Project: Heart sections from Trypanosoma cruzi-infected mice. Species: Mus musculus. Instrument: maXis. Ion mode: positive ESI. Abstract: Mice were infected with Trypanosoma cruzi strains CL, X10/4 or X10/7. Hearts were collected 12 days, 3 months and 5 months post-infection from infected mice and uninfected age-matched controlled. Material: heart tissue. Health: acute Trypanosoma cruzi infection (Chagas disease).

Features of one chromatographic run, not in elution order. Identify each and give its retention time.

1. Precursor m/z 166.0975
very strong [over 60%]: 124.087 [C6H10N3+ loss of C2H2O]
medium [5 to 25%]: 83.059 [C4H7N2+ loss of C4H5NO], 84.051, 84.061, 85.038, 107.059 [C6H7N2+ loss of C2H5NO], 125.072 [C6H9N2O+ loss of C2H3N], 166.094
weak [up to 5%]: 78.040, 80.048 [C5H6N+ loss of C3H6N2O], 95.046, 103.056, 108.079
ID: C8H12N3O+; most likely C8H11N3O as [M+H]+. No structure assigned. tR 365 s.

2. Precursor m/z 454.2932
very strong [over 60%]: 313.272 [C19H37O3+]
strong [25 to 60%]: 85.028 [C4H5O2+]
medium [5 to 25%]: 104.060, 104.107, 109.100, 111.087, 119.089, 123.056, 140.993, 147.111, 198.979, 282.277 [C18H36NO+], 314.271 [C18H36NO3+], 436.310
ID: lysophosphatidylethanolamine; LPE 16:0; C21H44NO7P; [M+H]+. tR 237 s.

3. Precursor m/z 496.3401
very strong [over 60%]: 86.097 [C5H12N+], 184.074
strong [25 to 60%]: 104.106 [C5H14NO+], 125.000 [C2H6O4P+]
medium [5 to 25%]: 98.983, 185.076, 496.342 [C24H51NO7P+ precursor]
weak [up to 5%]: 83.052, 86.060, 87.103, 105.109, 125.097, 135.118, 259.119
ID: [M+H]+ of LPC 16:0, C24H50NO7P (rule-based lipid annotation). tR 268 s.

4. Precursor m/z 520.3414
very strong [over 60%]: 184.074 [C5H15NO4P+]
strong [25 to 60%]: 86.096 [C5H12N+], 104.107 [C5H14NO+], 125.000 [C2H6O4P+]
medium [5 to 25%]: 98.984 [H4O4P+]
weak [up to 5%]: 87.101, 116.996, 143.010, 166.063, 185.079, 258.113, 459.249, 506.369, 518.324
ID: LPC 18:2, C26H50NO7P, [M+H]+; lysophosphatidylcholine by its class-specific fragments. The chain is known only by its carbons and double bonds. tR 233 s.

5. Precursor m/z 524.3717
very strong [over 60%]: 86.097 [C5H12N+], 125.000 [C2H6O4P+], 184.074 [C5H15NO4P+]
strong [25 to 60%]: 104.107 [C5H14NO+]
medium [5 to 25%]: 88.039 [C3H6NO2+], 98.984 [H4O4P+], 185.078, 341.308, 524.371 [C26H55NO7P+ precursor]
weak [up to 5%]: 85.101, 86.060, 87.101, 166.061, 522.353
ID: Fragments are those of a lysophosphatidylcholine. Mass fits LPC 18:0, C26H54NO7P, as [M+H]+. tR 249 s.

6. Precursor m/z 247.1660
very strong [over 60%]: 124.086 [C6H10N3+]
medium [5 to 25%]: 83.060 [C4H7N2+], 107.061 [C6H7N2+], 149.092, 247.163
weak [up to 5%]: 80.049 [C5H6N+], 91.055 [C7H7+], 102.093, 119.071, 148.086 [C8H10N3+ loss of C4H9N3], 160.113, 165.111, 229.137, 230.139 [C12H16N5+ loss of NH3]
ID: Ion formula C12H19N6+; adduct and structure open. tR 330 s.

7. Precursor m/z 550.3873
very strong [over 60%]: 184.073 [C5H15NO4P+]
strong [25 to 60%]: 86.097 [C5H12N+], 104.107 [C5H14NO+], 125.000 [C2H6O4P+]
medium [5 to 25%]: 98.985 [H4O4P+], 550.392 [C28H57NO7P+ precursor]
weak [up to 5%]: 80.973, 87.102, 119.086, 143.009, 185.077, 488.287, 532.384, 547.354
ID: Fragments are those of a lysophosphatidylcholine. Mass fits LPC 20:1, C28H56NO7P, as [M+H]+. tR 222 s.
